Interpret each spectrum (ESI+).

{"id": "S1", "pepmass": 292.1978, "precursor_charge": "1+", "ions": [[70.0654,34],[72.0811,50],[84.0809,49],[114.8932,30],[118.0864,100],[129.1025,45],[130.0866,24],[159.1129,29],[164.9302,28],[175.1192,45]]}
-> Ion formula C11H26N5O4+; adduct and structure open. This ion alone may not settle the call. Confidence 0.90. RT = 0.3 min

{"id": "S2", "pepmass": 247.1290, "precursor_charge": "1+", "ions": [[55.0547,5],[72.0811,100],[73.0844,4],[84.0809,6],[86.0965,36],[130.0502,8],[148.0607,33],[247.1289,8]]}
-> Tentative: Val-Glu (C10H18N2O5, [M+H]+), CC(C)C(N)C(=O)NC(CCC(=O)O)C(=O)O, or a close isomer. Class: Carboxylic acids and derivatives. RT = 0.3 min

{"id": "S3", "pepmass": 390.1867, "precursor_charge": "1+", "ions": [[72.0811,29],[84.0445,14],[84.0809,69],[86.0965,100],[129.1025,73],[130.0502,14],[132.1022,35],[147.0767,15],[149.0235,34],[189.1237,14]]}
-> Likely formula C16H27N3O8 ([M+H]+, ion C16H28N3O8+). Confidence 0.94. RT = 0.4 min

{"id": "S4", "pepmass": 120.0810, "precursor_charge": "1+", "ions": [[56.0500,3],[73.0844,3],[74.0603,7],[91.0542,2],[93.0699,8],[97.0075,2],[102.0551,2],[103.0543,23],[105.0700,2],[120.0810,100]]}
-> Ion formula C8H10N+; adduct and structure open. Possibly formed in the source. Confidence 1.00. RT = 0.6 min

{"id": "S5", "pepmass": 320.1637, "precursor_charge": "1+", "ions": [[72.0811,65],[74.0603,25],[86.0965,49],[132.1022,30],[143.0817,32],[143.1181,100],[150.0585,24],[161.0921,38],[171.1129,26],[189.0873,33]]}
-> Likely formula C13H25N3O4S ([M+H]+, ion C13H26N3O4S+). Confidence 0.99. RT = 0.9 min

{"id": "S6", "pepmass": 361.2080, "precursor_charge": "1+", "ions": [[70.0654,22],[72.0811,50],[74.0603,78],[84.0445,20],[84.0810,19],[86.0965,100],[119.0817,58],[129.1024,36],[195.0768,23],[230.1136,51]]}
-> Likely formula C15H28N4O6 ([M+H]+, ion C15H29N4O6+). Confidence 0.78. RT = 0.9 min

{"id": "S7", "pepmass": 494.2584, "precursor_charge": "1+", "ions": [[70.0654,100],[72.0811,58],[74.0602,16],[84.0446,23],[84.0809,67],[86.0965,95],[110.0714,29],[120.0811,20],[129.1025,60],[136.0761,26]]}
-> Likely formula C21H37N5O7 ([M+Na]+, ion C21H37N5NaO7+). Class: Polypeptides. This ion alone may not settle the call. Confidence 0.91. RT = 2.2 min

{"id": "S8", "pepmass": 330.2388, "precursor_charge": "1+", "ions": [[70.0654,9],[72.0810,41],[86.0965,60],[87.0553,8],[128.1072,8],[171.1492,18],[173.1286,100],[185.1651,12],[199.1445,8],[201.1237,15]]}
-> Likely formula C16H31N3O4 ([M+H]+, ion C16H32N3O4+). Confidence 0.98. RT = 2.5 min.
Structure candidates for C16H31N3O4 [M+H]+, most likely first: Val-Val-Ile, CCC(C)C(NC(=O)C(NC(=O)C(N)C(C)C)C(C)C)C(=O)O (30%); Val-Val-Leu, CC(C)CC(NC(=O)C(NC(=O)C(N)C(C)C)C(C)C)C(=O)O (9%); not listed (61%)

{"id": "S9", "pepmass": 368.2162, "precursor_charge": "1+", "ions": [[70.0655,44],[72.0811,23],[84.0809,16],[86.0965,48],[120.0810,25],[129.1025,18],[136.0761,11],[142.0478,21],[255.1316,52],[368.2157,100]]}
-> Likely formula C16H31N3O5 ([M+Na]+, ion C16H31N3NaO5+). Confidence 0.91. RT = 2.6 min

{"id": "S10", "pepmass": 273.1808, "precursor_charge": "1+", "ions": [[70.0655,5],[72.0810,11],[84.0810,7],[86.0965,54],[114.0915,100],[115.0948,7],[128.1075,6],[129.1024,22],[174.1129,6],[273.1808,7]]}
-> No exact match. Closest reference: Pro-ile, CCC(C)C(NC(=O)C1CCCN1)C(=O)O ([M+H]+ 229.1547), shifted by +44.0262 (+C2H4O). That gives C13H24N2O4 ([M+H]+). Treat the relationship as a lead only. RT = 2.6 min

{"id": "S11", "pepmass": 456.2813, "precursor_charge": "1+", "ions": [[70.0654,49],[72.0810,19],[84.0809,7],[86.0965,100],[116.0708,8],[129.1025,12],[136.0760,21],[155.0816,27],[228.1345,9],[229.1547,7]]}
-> Likely formula C21H37N5O6 ([M+H]+, ion C21H38N5O6+). Confidence 0.95. RT = 2.7 min

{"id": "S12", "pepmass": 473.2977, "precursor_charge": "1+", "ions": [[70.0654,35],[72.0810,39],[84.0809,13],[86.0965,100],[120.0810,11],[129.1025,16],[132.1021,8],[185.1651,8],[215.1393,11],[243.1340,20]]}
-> Peaks explained: 86.0965 C5H12N+, 72.0810 C4H10N+. Ion formula C22H41N4O7+; adduct and structure open. Confidence 0.99. RT = 2.8 min

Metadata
Species: Bifidobacterium longum
MS platform: Q Exactive
Study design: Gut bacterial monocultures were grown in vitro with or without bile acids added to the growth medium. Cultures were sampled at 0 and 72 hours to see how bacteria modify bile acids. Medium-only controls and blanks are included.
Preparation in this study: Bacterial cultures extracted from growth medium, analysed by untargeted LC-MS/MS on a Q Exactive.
Time: 0 h
Treatment: no bile acids (control)
Strain: G000007525 | Bifidobacterium longum subsp. longum 44B
Material: bacterial culture
Study: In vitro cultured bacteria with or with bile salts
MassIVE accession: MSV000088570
